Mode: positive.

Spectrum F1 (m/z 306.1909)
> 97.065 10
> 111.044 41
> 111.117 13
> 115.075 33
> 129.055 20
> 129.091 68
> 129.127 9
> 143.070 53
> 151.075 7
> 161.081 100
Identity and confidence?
Ion C14H28NO6+, likely [M+NH4]+ of C14H24O6; structure open. Elutes at 539 s.
Possible structures for C14H24O6 [M+NH4]+ (probability): 6-O-(6-methoxy-6-oxohexyl) 1-O-methyl hexanedioate, COC(=O)CCCCCOC(=O)CCCCC(=O)OC (0.12); other (0.88)
Peak assignments: 97.065 C6H9O+; 111.044 C6H7O2+ loss of C8H21NO4; 111.117 C8H15+ loss of C6H13NO6; 115.075 C6H11O2+ loss of C8H17NO4; 129.055 C6H9O3+ loss of C8H19NO3; 129.091 C7H13O2+ loss of C7H15NO4; 129.127 C8H17O+ loss of C6H11NO5; 143.070 C7H11O3+ loss of C7H17NO3; 151.075 C9H11O2+ loss of C5H17NO4; 161.081 C7H13O4+ loss of C7H15NO2

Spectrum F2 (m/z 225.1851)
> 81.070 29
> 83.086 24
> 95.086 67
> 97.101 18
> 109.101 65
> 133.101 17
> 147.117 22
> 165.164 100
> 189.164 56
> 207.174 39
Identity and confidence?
The ion is C14H25O2+. Elutes at 497 s.
Peak assignments: 81.070 C6H9+ loss of C8H16O2; 83.086 C6H11+ loss of C8H14O2; 95.086 C7H11+ loss of C7H14O2; 97.101 C7H13+ loss of C7H12O2; 109.101 C8H13+ loss of C6H12O2; 147.117 C11H15+ loss of C3H10O2; 165.164 C12H21+ loss of C2H4O2; 189.164 C14H21+ loss of 2 H2O; 207.174 C14H23O+ loss of H2O

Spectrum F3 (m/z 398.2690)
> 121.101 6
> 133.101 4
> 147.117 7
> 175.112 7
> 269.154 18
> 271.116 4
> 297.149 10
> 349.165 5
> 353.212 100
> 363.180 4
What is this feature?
The ion is C25H36NO3+. Elutes at 511 s.
Peak assignments: 121.101 C9H13+; 133.101 C10H13+; 147.117 C11H15+; 175.112 C12H15O+; 269.154 C18H21O2+ loss of C7H15NO; 297.149 C19H21O3+ loss of C6H15N; 353.212 C23H29O3+ loss of C2H7N

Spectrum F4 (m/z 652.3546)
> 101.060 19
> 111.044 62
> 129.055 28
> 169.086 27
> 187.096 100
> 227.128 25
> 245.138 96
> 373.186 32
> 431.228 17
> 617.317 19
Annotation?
Ion C30H54NO14+, likely [M+NH4]+ of C30H50O14; structure open. Elutes at 548 s.
Peak assignments: 101.060 C5H9O2+; 111.044 C6H7O2+; 129.055 C6H9O3+; 169.086 C9H13O3+; 187.096 C9H15O4+; 227.128 C12H19O4+; 245.138 C12H21O5+; 373.186 C18H29O8+; 431.228 C21H35O9+; 617.317 C30H49O13+ loss of H2O + NH3

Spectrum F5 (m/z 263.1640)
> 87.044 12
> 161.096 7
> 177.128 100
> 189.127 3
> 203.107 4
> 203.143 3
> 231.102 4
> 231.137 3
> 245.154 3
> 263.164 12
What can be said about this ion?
The ion is C16H23O3+. Elutes at 529 s.
Peak assignments: 87.044 C4H7O2+ loss of C12H16O; 161.096 C11H13O+ loss of C5H10O2; 177.128 C12H17O+ loss of C4H6O2; 263.164 C16H23O3+ (precursor)

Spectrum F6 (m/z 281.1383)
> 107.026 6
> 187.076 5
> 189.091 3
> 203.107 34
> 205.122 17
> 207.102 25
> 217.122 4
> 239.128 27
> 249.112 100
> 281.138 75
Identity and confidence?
Ion C15H21O5+, likely [M+H]+ of C15H20O5; structure open. Elutes at 535 s.
Peak assignments: 187.076 C12H11O2+ loss of C3H10O3; 203.107 C13H15O2+ loss of C2H6O3; 205.122 C13H17O2+ loss of C2H4O3; 207.102 C12H15O3+ loss of C3H6O2; 217.122 C14H17O2+ loss of CH2O2 + H2O; 239.128 C13H19O4+ loss of C2H2O; 249.112 C14H17O4+ loss of CH4O; 281.138 C15H21O5+ (precursor)

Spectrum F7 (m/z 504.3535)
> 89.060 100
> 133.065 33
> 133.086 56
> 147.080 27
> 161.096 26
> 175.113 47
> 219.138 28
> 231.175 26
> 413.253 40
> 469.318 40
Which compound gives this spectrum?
Ion C26H50NO8+, likely [M+NH4]+ of C26H46O8; structure open. Elutes at 533 s.
Peak assignments: 89.060 C4H9O2+; 133.065 C9H9O+; 133.086 C6H13O3+; 147.080 C10H11O+; 161.096 C11H13O+; 175.113 C12H15O+; 219.138 C14H19O2+; 231.175 C16H23O+; 469.318 C26H45O7+ loss of H2O + NH3

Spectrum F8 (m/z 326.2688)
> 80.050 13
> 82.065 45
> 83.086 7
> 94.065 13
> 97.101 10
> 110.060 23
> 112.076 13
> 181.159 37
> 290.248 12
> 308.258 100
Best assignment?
The ion is C19H36NO3+. Elutes at 530 s.
Peak assignments: 80.050 C5H6N+; 82.065 C5H8N+; 83.086 C6H11+; 94.065 C6H8N+; 97.101 C7H13+; 110.060 C6H8NO+; 112.076 C6H10NO+; 181.159 C12H21O+ loss of C7H15NO2; 290.248 C19H32NO+ loss of 2 H2O; 308.258 C19H34NO2+ loss of H2O

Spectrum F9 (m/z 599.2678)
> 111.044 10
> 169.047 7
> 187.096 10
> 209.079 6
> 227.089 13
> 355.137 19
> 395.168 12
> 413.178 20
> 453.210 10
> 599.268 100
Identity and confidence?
Ion C27H44NaO13+, likely [M+Na]+ of C27H44O13; structure open. Elutes at 518 s.
Peak assignments: 111.044 C6H7O2+; 169.047 C6H10NaO4+; 187.096 C9H15O4+; 209.079 C9H14NaO4+; 227.089 C9H16NaO5+; 355.137 C15H24NaO8+; 395.168 C18H28NaO8+; 413.178 C18H30NaO9+ loss of C9H14O4; 453.210 C21H34NaO9+ loss of C6H10O4; 599.268 C27H44NaO13+ (precursor)

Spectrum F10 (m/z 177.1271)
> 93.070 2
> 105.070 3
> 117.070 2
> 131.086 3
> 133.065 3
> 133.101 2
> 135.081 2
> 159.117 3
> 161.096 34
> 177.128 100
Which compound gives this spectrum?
The ion is C12H17O+. Co-elutes with F5, which gives this ion as a fragment: possibly formed in the source. Elutes at 529 s.
Peak assignments: 93.070 C7H9+ loss of C5H8O; 105.070 C8H9+ loss of C4H8O; 117.070 C9H9+ loss of C3H8O; 131.086 C10H11+ loss of C2H6O; 133.065 C9H9O+ loss of C3H8; 133.101 C10H13+ loss of C2H4O; 135.081 C9H11O+ loss of C3H6; 159.117 C12H15+ loss of H2O; 161.096 C11H13O+ loss of CH4; 177.128 C12H17O+ (precursor)

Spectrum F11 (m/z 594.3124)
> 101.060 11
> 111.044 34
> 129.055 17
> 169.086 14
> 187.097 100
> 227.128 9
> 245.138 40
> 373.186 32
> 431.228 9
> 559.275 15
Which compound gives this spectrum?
Ion C27H48NO13+, likely [M+NH4]+ of C27H44O13; structure open. Elutes at 518 s.
Peak assignments: 101.060 C5H9O2+; 111.044 C6H7O2+; 129.055 C6H9O3+; 169.086 C9H13O3+; 187.097 C9H15O4+; 227.128 C12H19O4+; 245.138 C12H21O5+; 373.186 C18H29O8+; 431.228 C21H35O9+ loss of C6H13NO4; 559.275 C27H43O12+ loss of H2O + NH3

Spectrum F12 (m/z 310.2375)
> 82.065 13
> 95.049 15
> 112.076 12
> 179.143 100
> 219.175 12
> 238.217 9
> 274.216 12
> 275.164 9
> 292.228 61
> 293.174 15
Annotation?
The ion is C18H32NO3+. Elutes at 531 s.
Possible structures for C18H31NO3 [M+H]+ (probability): CCCCCCCc1ccc(CCC=CC(O)C(N)CO)o1 (in silico) (0.10); other (0.90)
Peak assignments: 82.065 C5H8N+; 95.049 C6H7O+; 112.076 C6H10NO+ loss of C12H22O2; 179.143 C12H19O+ loss of C6H13NO2; 219.175 C15H23O+ loss of C3H9NO2; 238.217 C15H28NO+ loss of C3H4O2; 274.216 C18H28NO+ loss of 2 H2O; 292.228 C18H30NO2+ loss of H2O

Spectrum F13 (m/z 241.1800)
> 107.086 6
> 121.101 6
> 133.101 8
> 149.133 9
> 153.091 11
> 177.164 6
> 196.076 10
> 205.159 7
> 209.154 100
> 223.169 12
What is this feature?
The ion is C14H25O3+. Elutes at 521 s.
Peak assignments: 107.086 C8H11+ loss of C6H14O3; 121.101 C9H13+ loss of C5H12O3; 149.133 C11H17+ loss of C3H8O3; 153.091 C9H13O2+ loss of C5H12O; 177.164 C13H21+ loss of CH2O2 + H2O; 205.159 C14H21O+ loss of 2 H2O; 209.154 C13H21O2+ loss of CH4O; 223.169 C14H23O2+ loss of H2O

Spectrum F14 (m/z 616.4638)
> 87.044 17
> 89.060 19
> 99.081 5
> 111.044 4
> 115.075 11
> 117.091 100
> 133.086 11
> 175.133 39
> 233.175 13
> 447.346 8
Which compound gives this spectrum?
PPG (10), CC(O)COC(C)COC(C)COC(C)COC(C)COC(C)COC(C)COC(C)COC(C)COC(C)CO or a close isomer (C30H62O11, [M+NH4]+). Elutes at 544 s.
Possible structures for C30H62O11 [M+NH4]+ (probability): PPG (10), CC(O)COC(C)COC(C)COC(C)COC(C)COC(C)COC(C)COC(C)COC(C)COC(C)CO (0.46); CC(O)COC(C)COC(C)COC(C)COC(C)COCC(C)OCC(C)OCC(C)OCC(C)OCC(C)O (0.10); other (0.44)
Peak assignments: 87.044 C4H7O2+; 89.060 C4H9O2+; 99.081 C6H11O+; 115.075 C6H11O2+; 117.091 C6H13O2+; 133.086 C6H13O3+; 175.133 C9H19O3+; 233.175 C12H25O4+

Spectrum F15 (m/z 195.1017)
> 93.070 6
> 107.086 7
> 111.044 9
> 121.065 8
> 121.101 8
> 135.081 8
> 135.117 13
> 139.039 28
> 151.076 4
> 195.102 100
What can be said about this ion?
The ion is C11H15O3+. Elutes at 498 s.
Peak assignments: 93.070 C7H9+ loss of C4H6O3; 107.086 C8H11+ loss of C3H4O3; 111.044 C6H7O2+ loss of C5H8O; 121.065 C8H9O+ loss of C3H6O2; 121.101 C9H13+ loss of C2H2O3; 135.081 C9H11O+ loss of C2H4O2; 139.039 C7H7O3+ loss of C4H8; 151.076 C9H11O2+ loss of C2H4O; 195.102 C11H15O3+ (precursor)

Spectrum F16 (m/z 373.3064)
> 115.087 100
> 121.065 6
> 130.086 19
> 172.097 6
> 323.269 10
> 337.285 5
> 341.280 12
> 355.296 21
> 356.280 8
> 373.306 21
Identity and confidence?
Ion C20H41N2O4+, likely [M+H]+ of C20H40N2O4; structure open. Likely class: Carboxylic acids and derivatives. Elutes at 533 s.
Possible structures for C20H40N2O4 [M+H]+ (probability): CCCCCCCCCCCCC(O)CC(=O)NC(CCCN)C(=O)O (in silico) (0.06); other (0.94)
Peak assignments: 115.087 C5H11N2O+; 121.065 C8H9O+; 130.086 C6H12NO2+; 172.097 C8H14NO3+; 323.269 C19H35N2O2+ loss of CH6O2; 337.285 C20H37N2O2+ loss of 2 H2O; 341.280 C19H37N2O3+ loss of CH4O; 355.296 C20H39N2O3+ loss of H2O; 356.280 C20H38NO4+ loss of NH3; 373.306 C20H41N2O4+ (precursor)

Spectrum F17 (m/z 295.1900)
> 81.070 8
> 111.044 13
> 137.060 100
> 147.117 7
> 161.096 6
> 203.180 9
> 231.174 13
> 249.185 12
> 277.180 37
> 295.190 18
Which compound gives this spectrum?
Ion C17H27O4+, likely [M+H]+ of C17H26O4; structure open. Elutes at 532 s.
Peak assignments: 81.070 C6H9+; 111.044 C6H7O2+ loss of C11H20O2; 137.060 C8H9O2+ loss of C9H18O2; 147.117 C11H15+ loss of C6H12O4; 161.096 C11H13O+ loss of C6H14O3; 203.180 C15H23+ loss of C2H4O4; 231.174 C16H23O+ loss of CH2O2 + H2O; 249.185 C16H25O2+ loss of CH2O2; 277.180 C17H25O3+ loss of H2O; 295.190 C17H27O4+ (precursor)

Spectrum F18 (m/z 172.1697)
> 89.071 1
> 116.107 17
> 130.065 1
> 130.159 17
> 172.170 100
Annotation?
Ion C10H22NO+, likely [M+H]+ of C10H21NO; structure open. Elutes at 502 s.
Possible structures for C10H21NO [M+H]+ (probability): N,N-Dibutylacetamide, CCCCN(CCCC)C(C)=O (0.17); other (0.83)
Peak assignments: 116.107 C6H14NO+ loss of C4H8; 130.159 C8H20N+ loss of C2H2O; 172.170 C10H22NO+ (precursor)

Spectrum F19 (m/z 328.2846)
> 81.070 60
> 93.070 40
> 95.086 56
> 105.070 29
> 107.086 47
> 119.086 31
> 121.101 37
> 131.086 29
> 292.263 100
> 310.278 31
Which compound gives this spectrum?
Ion C19H38NO3+, likely [M+H]+ of C19H37NO3; structure open. Elutes at 513 s.
Peak assignments: 81.070 C6H9+; 93.070 C7H9+; 95.086 C7H11+; 105.070 C8H9+; 107.086 C8H11+; 119.086 C9H11+; 121.101 C9H13+; 131.086 C10H11+ loss of C9H27NO3; 292.263 C19H34NO+ loss of 2 H2O

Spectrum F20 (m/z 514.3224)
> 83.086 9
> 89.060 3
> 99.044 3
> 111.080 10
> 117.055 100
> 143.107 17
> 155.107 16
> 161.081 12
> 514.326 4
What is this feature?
Ion C23H48NO11+, likely [M+NH4]+ of C23H44O11; structure open. Elutes at 498 s.
Peak assignments: 83.086 C6H11+; 111.080 C7H11O+; 117.055 C5H9O3+; 143.107 C8H15O2+; 155.107 C9H15O2+; 161.081 C7H13O4+; 514.326 C23H48NO11+ (precursor)

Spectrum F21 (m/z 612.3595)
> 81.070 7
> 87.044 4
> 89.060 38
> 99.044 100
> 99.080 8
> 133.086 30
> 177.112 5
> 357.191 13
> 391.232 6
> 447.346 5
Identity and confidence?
Ion C28H54NO13+, likely [M+NH4]+ of C28H50O13; structure open. Likely class: Carboxylic acids and derivatives. Elutes at 505 s.
Peak assignments: 81.070 C6H9+; 87.044 C4H7O2+; 89.060 C4H9O2+; 99.044 C5H7O2+; 99.080 C6H11O+; 133.086 C6H13O3+; 177.112 C8H17O4+

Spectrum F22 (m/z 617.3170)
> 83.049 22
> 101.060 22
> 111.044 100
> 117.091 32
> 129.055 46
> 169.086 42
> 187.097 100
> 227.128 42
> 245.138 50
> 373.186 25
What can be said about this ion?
The ion is C30H49O13+. Elutes at 542 s.
Peak assignments: 83.049 C5H7O+; 101.060 C5H9O2+; 111.044 C6H7O2+; 117.091 C6H13O2+; 129.055 C6H9O3+; 169.086 C9H13O3+; 187.097 C9H15O4+; 227.128 C12H19O4+; 245.138 C12H21O5+; 373.186 C18H29O8+

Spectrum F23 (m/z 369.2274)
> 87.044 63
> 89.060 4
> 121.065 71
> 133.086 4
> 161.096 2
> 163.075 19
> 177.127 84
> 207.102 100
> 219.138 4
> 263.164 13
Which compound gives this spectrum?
The ion is C20H33O6+. Elutes at 528 s.
Peak assignments: 87.044 C4H7O2+; 121.065 C8H9O+; 163.075 C10H11O2+; 177.127 C12H17O+ loss of C8H16O5; 207.102 C12H15O3+ loss of C8H18O3; 263.164 C16H23O3+ loss of C4H10O3

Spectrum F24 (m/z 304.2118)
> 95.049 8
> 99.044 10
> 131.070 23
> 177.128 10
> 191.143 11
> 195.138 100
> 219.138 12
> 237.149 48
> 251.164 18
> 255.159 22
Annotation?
The ion is C15H30NO5+. Elutes at 503 s.
Peak assignments: 95.049 C6H7O+; 99.044 C5H7O2+; 131.070 C6H11O3+ loss of C9H19NO2; 177.128 C12H17O+ loss of C3H13NO4; 191.143 C13H19O+ loss of C2H11NO4; 195.138 C12H19O2+ loss of C3H11NO3; 219.138 C14H19O2+ loss of CH11NO3; 237.149 C14H21O3+ loss of CH9NO2; 251.164 C15H23O3+ loss of 2 H2O + NH3; 255.159 C14H23O4+ loss of CH7NO

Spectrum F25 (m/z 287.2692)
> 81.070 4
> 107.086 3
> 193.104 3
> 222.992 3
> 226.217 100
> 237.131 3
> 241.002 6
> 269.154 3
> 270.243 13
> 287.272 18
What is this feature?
Ion C16H35N2O2+, likely [M+H]+ of C16H34N2O2; structure open. Elutes at 497 s.
Possible structures for C16H34N2O2 [M+H]+ (probability): N-[2-(2-hydroxyethylamino)ethyl]dodecanamide, CCCCCCCCCCCC(=O)NCCNCCO (0.46); other (0.54)
Peak assignments: 226.217 C14H28NO+ loss of C2H7NO; 270.243 C16H32NO2+ loss of NH3; 287.272 C16H35N2O2+ (precursor)

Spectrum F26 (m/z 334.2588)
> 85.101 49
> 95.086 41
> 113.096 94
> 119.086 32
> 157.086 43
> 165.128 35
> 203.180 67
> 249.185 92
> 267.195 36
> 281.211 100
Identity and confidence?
Ion C17H36NO5+, likely [M+NH4]+ of C17H32O5; structure open. Elutes at 506 s.
Peak assignments: 85.101 C6H13+; 95.086 C7H11+; 113.096 C7H13O+; 119.086 C9H11+; 157.086 C8H13O3+ loss of C9H23NO2; 165.128 C11H17O+ loss of C6H19NO4; 203.180 C15H23+ loss of C2H13NO5; 249.185 C16H25O2+ loss of CH11NO3; 267.195 C16H27O3+ loss of CH9NO2; 281.211 C17H29O3+ loss of 2 H2O + NH3

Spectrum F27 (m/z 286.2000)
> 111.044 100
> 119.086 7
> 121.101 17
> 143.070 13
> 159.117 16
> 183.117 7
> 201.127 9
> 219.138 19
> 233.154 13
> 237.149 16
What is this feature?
Ion C15H28NO4+, likely [M+NH4]+ of C15H24O4; structure open. Elutes at 517 s.
Peak assignments: 111.044 C6H7O2+ loss of C9H21NO2; 119.086 C9H11+ loss of C6H17NO4; 121.101 C9H13+ loss of C6H15NO4; 143.070 C7H11O3+ loss of C8H17NO; 159.117 C12H15+ loss of C3H13NO4; 183.117 C14H15+ loss of CH13NO4; 201.127 C14H17O+ loss of CH11NO3; 219.138 C14H19O2+ loss of CH9NO2; 233.154 C15H21O2+ loss of 2 H2O + NH3; 237.149 C14H21O3+ loss of CH7NO

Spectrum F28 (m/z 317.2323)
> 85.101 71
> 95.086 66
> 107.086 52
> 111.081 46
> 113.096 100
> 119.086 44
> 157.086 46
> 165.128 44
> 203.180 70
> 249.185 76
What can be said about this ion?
Ion C17H33O5+, likely [M+H]+ of C17H32O5; structure open. Elutes at 506 s.
Peak assignments: 85.101 C6H13+; 95.086 C7H11+; 107.086 C8H11+; 111.081 C7H11O+; 113.096 C7H13O+; 119.086 C9H11+ loss of C8H22O5; 157.086 C8H13O3+ loss of C9H20O2; 165.128 C11H17O+ loss of C6H16O4; 203.180 C15H23+ loss of C2H10O5; 249.185 C16H25O2+ loss of CH8O3

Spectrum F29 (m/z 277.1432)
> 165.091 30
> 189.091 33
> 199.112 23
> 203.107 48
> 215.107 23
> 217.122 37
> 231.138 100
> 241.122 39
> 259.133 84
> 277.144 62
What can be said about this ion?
Level 3: related to the [M+H-H2O]+ ion of artemisinin, CC1CCC2C(C)C(=O)OC3OC4(C)CCC1C32OO4, with +C (+12.0000 Da). That gives C16H21O4+. The link is tentative. Elutes at 545 s.
Peak assignments: 165.091 C10H13O2+ loss of C6H8O2; 189.091 C12H13O2+ loss of C4H8O2; 199.112 C14H15O+ loss of C2H6O3; 203.107 C13H15O2+ loss of C3H6O2; 217.122 C14H17O2+ loss of C2H4O2; 231.138 C15H19O2+ loss of CH2O2; 241.122 C16H17O2+ loss of 2 H2O; 259.133 C16H19O3+ loss of H2O; 277.144 C16H21O4+ (precursor)

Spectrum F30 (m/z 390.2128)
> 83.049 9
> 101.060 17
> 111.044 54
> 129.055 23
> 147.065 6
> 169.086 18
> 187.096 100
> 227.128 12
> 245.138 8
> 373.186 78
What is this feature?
The ion is C18H32NO8+. Elutes at 539 s.
Peak assignments: 83.049 C5H7O+; 101.060 C5H9O2+; 111.044 C6H7O2+; 129.055 C6H9O3+; 147.065 C6H11O4+; 169.086 C9H13O3+; 187.096 C9H15O4+; 227.128 C12H19O4+ loss of C6H13NO4; 245.138 C12H21O5+ loss of C6H11NO3; 373.186 C18H29O8+ loss of NH3

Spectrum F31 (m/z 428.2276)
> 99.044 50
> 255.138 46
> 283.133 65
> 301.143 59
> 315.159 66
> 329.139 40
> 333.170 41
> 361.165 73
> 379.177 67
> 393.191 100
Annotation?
Ion C21H34NO8+, likely [M+NH4]+ of C21H30O8; structure open. Elutes at 503 s.
Peak assignments: 99.044 C5H7O2+; 283.133 C18H19O3+ loss of C3H15NO5; 301.143 C18H21O4+ loss of C3H13NO4; 315.159 C19H23O4+ loss of C2H11NO4; 329.139 C19H21O5+ loss of C2H13NO3; 333.170 C19H25O5+ loss of C2H9NO3; 361.165 C20H25O6+ loss of CH9NO2; 379.177 C20H27O7+ loss of CH7NO; 393.191 C21H29O7+ loss of H2O + NH3

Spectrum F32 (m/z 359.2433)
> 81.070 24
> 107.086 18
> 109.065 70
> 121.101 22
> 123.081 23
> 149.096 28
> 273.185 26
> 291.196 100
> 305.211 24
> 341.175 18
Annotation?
Ion C19H35O6+, likely [M+H]+ of C19H34O6; structure open. Likely class: Fatty Acyls. Elutes at 514 s.
Peak assignments: 81.070 C6H9+; 107.086 C8H11+; 109.065 C7H9O+; 121.101 C9H13+; 123.081 C8H11O+; 149.096 C10H13O+; 273.185 C18H25O2+ loss of CH10O4; 291.196 C18H27O3+ loss of CH8O3; 305.211 C19H29O3+ loss of 3 H2O

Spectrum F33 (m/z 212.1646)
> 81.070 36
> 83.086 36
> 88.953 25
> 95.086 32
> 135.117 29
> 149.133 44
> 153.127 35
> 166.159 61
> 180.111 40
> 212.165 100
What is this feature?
The ion is C12H22NO2+. Elutes at 497 s.
Peak assignments: 81.070 C6H9+ loss of C6H13NO2; 83.086 C6H11+ loss of C6H11NO2; 95.086 C7H11+ loss of C5H11NO2; 135.117 C10H15+ loss of C2H7NO2; 149.133 C11H17+ loss of CH5NO2; 153.127 C10H17O+ loss of C2H5NO; 166.159 C11H20N+ loss of CH2O2; 212.165 C12H22NO2+ (precursor)

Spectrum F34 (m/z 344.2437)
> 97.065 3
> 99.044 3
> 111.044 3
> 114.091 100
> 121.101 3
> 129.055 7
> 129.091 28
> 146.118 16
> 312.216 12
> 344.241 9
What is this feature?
Ion C18H34NO5+, likely [M+H]+ of C18H33NO5; structure open. Elutes at 539 s.
Possible structures for C18H33NO5 [M+H]+ (probability): COC(=O)CCCCCCCCC(=O)NCCCCCC(=O)OC (in silico) (0.07); O=C(O)CCCCCCCCCCC(=O)NCCCCCC(=O)O (in silico) (0.04); other (0.89)
Peak assignments: 114.091 C6H12NO+; 129.055 C6H9O3+; 129.091 C7H13O2+; 146.118 C7H16NO2+ loss of C11H18O3; 312.216 C17H30NO4+ loss of CH4O; 344.241 C18H34NO5+ (precursor)

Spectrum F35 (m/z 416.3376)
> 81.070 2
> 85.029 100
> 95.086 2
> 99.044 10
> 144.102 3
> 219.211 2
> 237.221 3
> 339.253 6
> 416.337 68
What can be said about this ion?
Level 3: CAR 16:0;O | C23H45NO5 | [M+H]+. Elutes at 522 s.
Peak assignments: 85.029 C4H5O2+; 99.044 C5H7O2+; 339.253 C20H35O4+ loss of C3H11NO; 416.337 C23H46NO5+ (precursor)

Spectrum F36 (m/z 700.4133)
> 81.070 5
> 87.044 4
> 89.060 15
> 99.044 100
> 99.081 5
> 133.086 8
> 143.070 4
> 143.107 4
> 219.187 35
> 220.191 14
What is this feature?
Ion C32H62NO15+, likely [M+NH4]+ of C32H58O15; structure open. Elutes at 510 s.
Peak assignments: 81.070 C6H9+; 87.044 C4H7O2+; 89.060 C4H9O2+; 99.044 C5H7O2+; 99.081 C6H11O+; 133.086 C6H13O3+; 143.107 C8H15O2+

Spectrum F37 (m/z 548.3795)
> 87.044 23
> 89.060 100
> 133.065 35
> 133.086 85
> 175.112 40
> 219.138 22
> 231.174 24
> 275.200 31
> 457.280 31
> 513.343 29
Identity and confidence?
Ion C28H54NO9+, likely [M+NH4]+ of C28H50O9; structure open. Elutes at 535 s.
Peak assignments: 87.044 C4H7O2+; 89.060 C4H9O2+; 133.065 C9H9O+; 133.086 C6H13O3+; 175.112 C12H15O+; 219.138 C14H19O2+; 231.174 C16H23O+; 275.200 C18H27O2+; 513.343 C28H49O8+ loss of H2O + NH3

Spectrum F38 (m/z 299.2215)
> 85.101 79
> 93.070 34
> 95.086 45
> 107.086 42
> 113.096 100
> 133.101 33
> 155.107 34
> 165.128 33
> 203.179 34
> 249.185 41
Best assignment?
Ion C17H31O4+, likely [M+H]+ of C17H30O4; structure open. Elutes at 506 s.
Peak assignments: 85.101 C6H13+; 93.070 C7H9+; 95.086 C7H11+; 107.086 C8H11+ loss of C9H20O4; 113.096 C7H13O+ loss of C10H18O3; 133.101 C10H13+ loss of C7H18O4; 155.107 C9H15O2+ loss of C8H16O2; 165.128 C11H17O+ loss of C6H14O3; 203.179 C15H23+ loss of C2H8O4; 249.185 C16H25O2+ loss of CH6O2

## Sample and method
Source given for the study: environmental samples
Acquired on: Q Exactive
This injection: setting: coral reef, Moorea; material: reef seawater dissolved organic matter (PPL extract); extract: solid-phase extraction (PPL)
Title: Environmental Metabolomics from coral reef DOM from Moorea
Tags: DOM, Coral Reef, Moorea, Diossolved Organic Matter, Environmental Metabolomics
